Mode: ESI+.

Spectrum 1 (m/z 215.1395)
* mz 116.0707 abund 100 (C5H10NO2+ (piece *N1CCCC1C(=O)O))
* mz 72.0808 abund 77 (C4H10N+ valine immonium)
* mz 169.0609 abund 40
* mz 125.0711 abund 30 (C6H9N2O+ (C4H10O2 lost))
* mz 70.0652 abund 29 (C4H8N+ pyrrolinium (proline/pyrrolidine immonium))
* mz 215.1392 abund 13 (C10H19N2O3+ precursor)
* mz 55.0545 abund 9 (C4H7+)
* mz 97.0761 abund 4
* mz 141.0660 abund 3
Assignment: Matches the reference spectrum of Valylproline. Formula C10H18N2O3, ion [M+H]+, structure CC(C)C(N)C(=O)N1CCCC1C(=O)O. Retention 93 s.

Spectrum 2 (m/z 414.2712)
* mz 129.1024 abund 100 (C6H13N2O+)
* mz 84.0809 abund 71 (C5H10N+)
* mz 414.2721 abund 25 (C19H36N5O5+ precursor)
* mz 72.0808 abund 22 (C4H10N+)
* mz 70.0653 abund 21 (C4H8N+)
* mz 244.1648 abund 10 (C11H22N3O3+)
* mz 143.1183 abund 7 (C7H15N2O+)
* mz 130.0864 abund 4 (C6H12NO2+)
* mz 147.1129 abund 4
* mz 101.1072 abund 4
Assignment: Ion C19H36N5O5+, likely [M+H]+ of C19H35N5O5; structure open. Estimated probability 1.00. Retention 94 s.

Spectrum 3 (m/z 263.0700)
* mz 142.0323 abund 100 (C6H8NOS+)
* mz 170.0271 abund 35 (C7H8NO2S+ (C2H7NO3 lost))
* mz 263.0695 abund 34 (C9H15N2O5S+ precursor)
* mz 80.0495 abund 26 (C5H6N+)
* mz 85.0284 abund 22 (C4H5O2+)
* mz 114.0374 abund 19 (C5H8NS+)
* mz 245.0592 abund 16 (C9H13N2O4S+ (H2O lost))
* mz 160.0428 abund 16 (C6H10NO2S+)
* mz 116.0165 abund 12 (C4H6NOS+)
* mz 97.0107 abund 11 (C5H5S+)
Assignment: Ion formula C9H15N2O5S+; adduct and structure open. Class: Carboxylic acids and derivatives. Estimated probability 0.99. Retention 95 s.
Ranked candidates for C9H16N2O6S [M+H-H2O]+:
- O=C(O)CCC(O)NC(CS)C(=O)NCC(=O)O (in silico), p=16%
- none of these, p=84%

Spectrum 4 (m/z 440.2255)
* mz 440.2247 abund 100 (C18H30N7O6+ precursor)
* mz 70.0652 abund 53 (C4H8N+)
* mz 116.0707 abund 39 (C5H10NO2+)
* mz 173.0922 abund 25 (C7H13N2O3+)
* mz 112.0870 abund 16 (C5H10N3+)
* mz 84.0443 abund 13 (C4H6NO+)
* mz 268.1414 abund 12 (C11H18N5O3+)
* mz 209.0920 abund 9 (C10H13N2O3+)
* mz 115.0866 abund 9 (C5H11N2O+)
* mz 240.1455 abund 7 (C10H18N5O2+)
Assignment: Ion C18H30N7O6+, likely [M+H]+ of C18H29N7O6; structure open. Class: Polypeptides. Estimated probability 0.98. Retention 95 s.
Ranked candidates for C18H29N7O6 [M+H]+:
- N=C(N)NCCCC(NC(=O)C1CCC(=O)N1)C(=O)NCC(=O)N1CCCC1C(=O)O (in silico), p=21%
- none of these, p=79%

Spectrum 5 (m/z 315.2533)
* mz 203.1277 abund 100 (C10H19O4+)
* mz 139.1119 abund 57 (C9H15O+)
* mz 121.1012 abund 51 (C9H13+)
* mz 69.0700 abund 41 (C5H9+)
* mz 259.1903 abund 40 (C14H27O4+ (piece *OC(=O)CCCCCCCCC(=O)OCCCC))
* mz 81.0699 abund 24 (C6H9+)
* mz 93.0700 abund 22 (C7H9+)
* mz 97.1012 abund 19 (C7H13+)
* mz 55.0545 abund 16 (C4H7+)
* mz 95.0856 abund 16 (C7H11+)
Assignment: Dibutyl sebacate, C18H34O4, [M+H]+, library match (level 2). SMILES CCCCOC(=O)CCCCCCCCC(=O)OCCCC. (Fatty Acyls). Retention 95 s.

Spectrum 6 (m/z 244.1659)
* mz 70.0652 abund 100 (C4H8N+)
* mz 244.1658 abund 34 (C11H22N3O3+ precursor)
* mz 84.0808 abund 26 (C5H10N+)
* mz 147.1130 abund 16 (C6H15N2O2+ (C5H7NO lost))
* mz 129.1024 abund 14 (C6H13N2O+)
* mz 130.0862 abund 14 (C6H12NO2+)
* mz 226.1545 abund 7 (C11H20N3O2+ (H2O lost))
* mz 101.1074 abund 5 (C5H13N2+)
* mz 224.9660 abund 2
* mz 147.1704 abund 2
Assignment: Ion formula C11H22N3O3+; adduct and structure open. Class: Carboxylic acids and derivatives. May be an in-source fragment. Estimated probability 1.00. Retention 96 s.

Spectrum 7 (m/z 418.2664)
* mz 84.0808 abund 100 (C5H10N+)
* mz 418.2661 abund 59 (C18H36N5O6+ precursor)
* mz 129.1023 abund 28 (C6H13N2O+)
* mz 86.0964 abund 12 (C5H12N+)
* mz 116.0707 abund 11 (C5H10NO2+)
* mz 74.0601 abund 10 (C3H8NO+)
* mz 70.0652 abund 9 (C4H8N+)
* mz 400.2552 abund 7 (C18H34N5O5+ (H2O lost))
* mz 186.1238 abund 6 (C8H16N3O2+)
* mz 101.1074 abund 6 (C5H13N2+)
Assignment: Ion C18H36N5O6+, likely [M+H]+ of C18H35N5O6; structure open. Estimated probability 0.96. Retention 97 s.
Ranked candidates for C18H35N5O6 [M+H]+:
- CC(C)CC(NC(=O)C(NC(=O)CNC(=O)C(N)CCCCN)C(C)O)C(=O)O (in silico), p=7%
- CCC(C)C(NC(=O)C(NC(=O)CNC(=O)C(N)CCCCN)C(C)O)C(=O)O (in silico), p=3%
- none of these, p=90%

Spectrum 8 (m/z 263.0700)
* mz 142.0323 abund 100 (C6H8NOS+)
* mz 170.0271 abund 33 (C7H8NO2S+ (C2H7NO3 lost))
* mz 263.0696 abund 31 (C9H15N2O5S+ precursor)
* mz 80.0495 abund 23 (C5H6N+)
* mz 85.0284 abund 22 (C4H5O2+)
* mz 114.0374 abund 20 (C5H8NS+)
* mz 160.0429 abund 15 (C6H10NO2S+)
* mz 245.0590 abund 14 (C9H13N2O4S+ (H2O lost))
* mz 116.0165 abund 12 (C4H6NOS+)
* mz 84.0444 abund 11 (C4H6NO+)
Assignment: Ion formula C9H15N2O5S+; adduct and structure open. Class: Carboxylic acids and derivatives. Estimated probability 0.99. Retention 98 s.
Ranked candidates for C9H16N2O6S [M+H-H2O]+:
- O=C(O)CCC(O)NC(CS)C(=O)NCC(=O)O (in silico), p=16%
- none of these, p=84%

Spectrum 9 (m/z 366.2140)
* mz 156.0771 abund 100 (C6H10N3O2+)
* mz 110.0714 abund 95 (C5H8N3+)
* mz 70.0652 abund 85 (C4H8N+)
* mz 366.2121 abund 22 (C17H28N5O4+ precursor)
* mz 235.1187 abund 20 (C11H15N4O2+)
* mz 86.0965 abund 19 (C5H12N+)
* mz 253.1296 abund 16 (C11H17N4O3+)
* mz 229.1547 abund 12 (C11H21N2O3+)
* mz 84.0809 abund 11 (C5H10N+)
* mz 348.2035 abund 10 (C17H26N5O3+ (H2O lost))
Assignment: Ion C17H28N5O4+, likely [M+H]+ of C17H27N5O4; structure open. Estimated probability 0.99. Retention 98 s.
Ranked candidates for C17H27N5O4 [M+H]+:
- CC(C)CC(N)C(=O)N1CCCC1C(=O)NC(Cc1cnc[nH]1)C(=O)O, p=49%
- CCC(C)C(N)C(=O)N1CCCC1C(=O)NC(Cc1cnc[nH]1)C(=O)O, p=6%
- none of these, p=45%

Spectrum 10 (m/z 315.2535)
* mz 203.1279 abund 100 (C10H19O4+)
* mz 139.1118 abund 62 (C9H15O+)
* mz 121.1012 abund 58 (C9H13+)
* mz 259.1904 abund 48 (C14H27O4+ (piece *OC(=O)CCCCCCCCC(=O)OCCCC))
* mz 69.0700 abund 39 (C5H9+)
* mz 81.0699 abund 30 (C6H9+)
* mz 93.0701 abund 25 (C7H9+)
* mz 97.1014 abund 22 (C7H13+)
* mz 97.0648 abund 13 (C6H9O+)
* mz 55.0545 abund 12 (C4H7+)
Assignment: Neutral formula C18H34O4 ([M+H]+); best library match Dibutyl sebacate, SMILES O(CCCC)C(=O)CCCCCCCCC(=O)OCCCC. Retention 99 s.

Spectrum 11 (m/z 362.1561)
* mz 72.0808 abund 100 (C4H10N+)
* mz 118.0865 abund 66 (C5H12NO2+)
* mz 84.0445 abund 63 (C4H6NO+)
* mz 245.0763 abund 38 (C9H13N2O6+)
* mz 102.0552 abund 36 (C4H8NO2+)
* mz 181.0607 abund 34 (C8H9N2O3+)
* mz 88.0394 abund 33 (C3H6NO2+)
* mz 217.0818 abund 31 (C8H13N2O5+)
* mz 199.0715 abund 19 (C8H11N2O4+)
* mz 227.0666 abund 14 (C9H11N2O5+)
Assignment: Ion C14H24N3O8+, likely [M+H]+ of C14H23N3O8; structure open. Estimated probability 0.99. Retention 99 s.
Ranked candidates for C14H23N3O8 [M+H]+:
- Glu-Asp-Val, CC(C)C(NC(=O)C(CC(=O)O)NC(=O)C(N)CCC(=O)O)C(=O)O, p=48%
- none of these, p=52%

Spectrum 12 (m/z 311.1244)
* mz 70.0652 abund 100 (C4H8N+)
* mz 136.0759 abund 36 (C8H10NO+ tyrosine immonium)
* mz 182.0814 abund 34 (C9H12NO3+ (piece *NC(Cc1ccc(O)cc1)C(=O)O))
* mz 84.0445 abund 31 (C4H6NO+)
* mz 165.0546 abund 29 (C9H9O3+ (piece *C(Cc1ccc(O)cc1)C(=O)O))
* mz 213.1237 abund 27 (C10H17N2O3+ (C4H2O3 lost))
* mz 123.0440 abund 18 (C7H7O2+)
* mz 119.0496 abund 14 (C8H7O+)
* mz 214.1265 abund 14
* mz 84.0808 abund 13 (C5H10N+)
Assignment: [M+H]+ of C14H18N2O6: Glutamyltyrosine, NC(CCC(=O)NC(Cc1ccc(O)cc1)C(=O)O)C(=O)O. Class: Carboxylic acids and derivatives. Estimated probability 0.95. Retention 99 s.
Ranked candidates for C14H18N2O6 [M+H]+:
- Glutamyltyrosine, NC(CCC(=O)NC(Cc1ccc(O)cc1)C(=O)O)C(=O)O, p=95%
- none of these, p=5%

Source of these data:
Organism or sample type: Homo sapiens
MS platform: Q Exactive
Run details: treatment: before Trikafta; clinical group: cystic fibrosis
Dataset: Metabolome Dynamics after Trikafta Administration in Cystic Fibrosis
